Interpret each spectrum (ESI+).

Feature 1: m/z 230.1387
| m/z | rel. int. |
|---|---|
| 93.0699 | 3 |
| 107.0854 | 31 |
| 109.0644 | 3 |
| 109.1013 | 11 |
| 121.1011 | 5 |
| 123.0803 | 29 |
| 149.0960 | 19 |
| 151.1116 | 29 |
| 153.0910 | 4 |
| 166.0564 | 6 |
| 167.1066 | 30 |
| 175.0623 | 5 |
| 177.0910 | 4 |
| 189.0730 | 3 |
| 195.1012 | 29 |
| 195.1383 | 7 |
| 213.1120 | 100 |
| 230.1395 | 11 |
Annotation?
Composition C11H20NO4+; not identified further. Estimated probability 1.00. Eluted at 6.5 min.
Annotated peaks: 230.1395 C11H20NO4+ precursor | 213.1120 C11H17O4+ (loss of NH3) | 195.1012 C11H15O3+ (loss of H2O + NH3) | 177.0910 C11H13O2+ (loss of 2 H2O + NH3) | 167.1066 C10H15O2+ (loss of CH5NO2) | 151.1116 C10H15O+ (loss of CH5NO3) | 149.0960 C10H13O+ (loss of CH7NO3) | 123.0803 C8H11O+ (loss of C3H9NO3) | 121.1011 C9H13+ (loss of C2H7NO4) | 109.1013 C8H13+ (loss of C3H7NO4) | 107.0854 C8H11+ (loss of C3H9NO4)

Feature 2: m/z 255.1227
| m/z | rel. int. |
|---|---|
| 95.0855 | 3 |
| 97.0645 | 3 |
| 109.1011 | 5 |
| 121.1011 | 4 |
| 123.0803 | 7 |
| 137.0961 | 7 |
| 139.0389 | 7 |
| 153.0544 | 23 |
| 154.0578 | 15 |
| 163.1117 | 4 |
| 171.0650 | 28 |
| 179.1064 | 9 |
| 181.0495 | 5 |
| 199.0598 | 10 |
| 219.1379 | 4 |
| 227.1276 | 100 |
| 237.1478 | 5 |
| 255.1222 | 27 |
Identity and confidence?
Composition C13H19O5+; not identified further. Estimated probability 0.96. Eluted at 6.4 min.
Annotated peaks: 255.1222 C13H19O5+ precursor | 227.1276 C12H19O4+ (loss of CO) | 199.0598 C9H11O5+ (loss of C4H8) | 181.0495 C9H9O4+ (loss of C4H10O) | 179.1064 C11H15O2+ (loss of C2H4O3) | 171.0650 C8H11O4+ (loss of C5H8O) | 163.1117 C11H15O+ (loss of C2H4O4) | 153.0544 C8H9O3+ (loss of C5H10O2) | 139.0389 C7H7O3+ (loss of C6H12O2) | 137.0961 C9H13O+ (loss of C4H6O4) | 123.0803 C8H11O+ (loss of C5H8O4) | 121.1011 C9H13+ (loss of C4H6O5) | 109.1011 C8H13+ (loss of C5H6O5)

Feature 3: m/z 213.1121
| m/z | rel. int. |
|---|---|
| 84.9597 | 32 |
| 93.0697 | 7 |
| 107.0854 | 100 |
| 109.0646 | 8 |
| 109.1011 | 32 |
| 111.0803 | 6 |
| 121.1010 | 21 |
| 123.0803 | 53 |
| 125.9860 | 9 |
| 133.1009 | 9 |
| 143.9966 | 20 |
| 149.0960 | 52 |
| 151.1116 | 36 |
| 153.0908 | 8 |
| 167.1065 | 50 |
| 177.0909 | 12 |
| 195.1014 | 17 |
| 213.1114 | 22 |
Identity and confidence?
Composition C11H17O4+; not identified further. Estimated probability 1.00. Eluted at 6.5 min.
Annotated peaks: 213.1114 C11H17O4+ precursor | 195.1014 C11H15O3+ (loss of H2O) | 177.0909 C11H13O2+ (loss of 2 H2O) | 167.1065 C10H15O2+ (loss of CH2O2) | 153.0908 C9H13O2+ (loss of C2H4O2) | 151.1116 C10H15O+ (loss of CH2O3) | 149.0960 C10H13O+ (loss of CH2O2 + H2O) | 133.1009 C10H13+ (loss of CH4O4) | 123.0803 C8H11O+ (loss of C3H6O3) | 121.1010 C9H13+ (loss of C2H4O4) | 111.0803 C7H11O+ (loss of C4H6O3) | 109.1011 C8H13+ (loss of C3H4O4) | 109.0646 C7H9O+ (loss of C4H8O3) | 107.0854 C8H11+ (loss of C3H6O4) | 93.0697 C7H9+ (loss of C4H8O4)

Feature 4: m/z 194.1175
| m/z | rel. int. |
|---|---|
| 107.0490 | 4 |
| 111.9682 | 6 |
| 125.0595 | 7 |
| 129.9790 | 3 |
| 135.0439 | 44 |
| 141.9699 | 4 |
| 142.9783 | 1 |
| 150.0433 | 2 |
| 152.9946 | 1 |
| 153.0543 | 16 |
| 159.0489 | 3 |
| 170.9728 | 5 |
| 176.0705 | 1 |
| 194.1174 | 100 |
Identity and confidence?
Composition C11H16NO2+; not identified further. Estimated probability 0.99. Eluted at 6.4 min.
Annotated peaks: 194.1174 C11H16NO2+ precursor | 135.0439 C8H7O2+ (loss of C3H9N) | 125.0595 C7H9O2+ (loss of C4H7N) | 107.0490 C7H7O+ (loss of C4H9NO)

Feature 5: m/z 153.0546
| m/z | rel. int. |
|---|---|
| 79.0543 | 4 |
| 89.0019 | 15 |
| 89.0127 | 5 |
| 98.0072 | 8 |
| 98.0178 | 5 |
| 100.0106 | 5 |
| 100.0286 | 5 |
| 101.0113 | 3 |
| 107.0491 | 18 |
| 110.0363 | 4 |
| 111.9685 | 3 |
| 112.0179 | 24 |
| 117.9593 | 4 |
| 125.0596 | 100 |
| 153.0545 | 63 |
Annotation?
C8H9O3+; most likely C8H8O3 as [M+H]+. No structure assigned. Estimated probability 0.91. Eluted at 6.4 min.
Ranked candidates for C8H8O3 [M+H]+: 2-Hydroxy-5-methoxybenzaldehyde, COc1ccc(O)c(C=O)c1 14% | not listed 86%
Annotated peaks: 153.0545 C8H9O3+ precursor | 125.0596 C7H9O2+ (loss of CO) | 107.0491 C7H7O+ (loss of CH2O2) | 79.0543 C6H7+ (loss of C2H2O3)

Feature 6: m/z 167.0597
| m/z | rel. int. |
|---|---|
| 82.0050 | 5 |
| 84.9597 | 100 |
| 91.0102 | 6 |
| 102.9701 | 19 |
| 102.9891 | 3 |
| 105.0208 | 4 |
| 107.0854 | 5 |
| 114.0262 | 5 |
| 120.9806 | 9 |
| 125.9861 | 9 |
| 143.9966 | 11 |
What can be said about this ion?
Not annotated. Eluted at 6.5 min.

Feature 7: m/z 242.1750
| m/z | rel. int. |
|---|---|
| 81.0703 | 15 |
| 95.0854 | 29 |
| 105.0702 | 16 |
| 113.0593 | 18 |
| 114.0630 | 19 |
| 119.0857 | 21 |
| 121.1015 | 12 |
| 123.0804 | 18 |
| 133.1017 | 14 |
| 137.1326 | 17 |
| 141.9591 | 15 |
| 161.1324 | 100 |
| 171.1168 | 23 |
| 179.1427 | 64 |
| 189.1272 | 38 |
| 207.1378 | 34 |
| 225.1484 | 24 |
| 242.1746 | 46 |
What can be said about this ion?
Composition C13H24NO3+; not identified further. Estimated probability 0.99. Eluted at 6.4 min.
Annotated peaks: 242.1746 C13H24NO3+ precursor | 225.1484 C13H21O3+ (loss of NH3) | 207.1378 C13H19O2+ (loss of H2O + NH3) | 189.1272 C13H17O+ (loss of 2 H2O + NH3) | 179.1427 C12H19O+ (loss of CH5NO2) | 171.1168 C13H15+ (loss of H9NO3) | 161.1324 C12H17+ (loss of CH7NO3) | 137.1326 C10H17+ (loss of C3H7NO3) | 133.1017 C10H13+ (loss of C3H11NO3) | 123.0804 C8H11O+ (loss of C5H13NO2) | 121.1015 C9H13+ (loss of C4H11NO3) | 119.0857 C9H11+ (loss of C4H13NO3) | 113.0593 C6H9O2+ (loss of C7H15NO) | 105.0702 C8H9+ (loss of C5H15NO3) | 95.0854 C7H11+ (loss of C6H13NO3) | 81.0703 C6H9+ (loss of C7H15NO3)

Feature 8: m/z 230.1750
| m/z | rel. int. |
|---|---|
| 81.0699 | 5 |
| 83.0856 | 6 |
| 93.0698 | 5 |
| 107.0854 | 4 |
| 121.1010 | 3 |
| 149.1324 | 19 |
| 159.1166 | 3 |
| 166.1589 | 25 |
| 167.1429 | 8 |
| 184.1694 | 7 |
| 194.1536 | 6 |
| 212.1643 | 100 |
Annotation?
C12H24NO3+; most likely C12H23NO3 as [M+H]+. No structure assigned. Class: Fatty Acyls. Estimated probability 0.98. Eluted at 6.6 min.
Ranked candidates for C12H23NO3 [M+H]+: 12-amino-12-oxododecanoic acid, NC(=O)CCCCCCCCCCC(=O)O (in silico) 21% | not listed 79%
Annotated peaks: 212.1643 C12H22NO2+ (loss of H2O) | 194.1536 C12H20NO+ (loss of 2 H2O) | 184.1694 C11H22NO+ (loss of CH2O2) | 167.1429 C11H19O+ (loss of CH5NO2) | 166.1589 C11H20N+ (loss of CH2O2 + H2O) | 149.1324 C11H17+ (loss of CH7NO3) | 107.0854 C8H11+ (loss of C4H13NO3) | 93.0698 C7H9+ (loss of C5H15NO3) | 83.0856 C6H11+ (loss of C6H13NO3) | 81.0699 C6H9+ (loss of C6H15NO3)

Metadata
Instrument: Q Exactive
Run type: blank
Dataset: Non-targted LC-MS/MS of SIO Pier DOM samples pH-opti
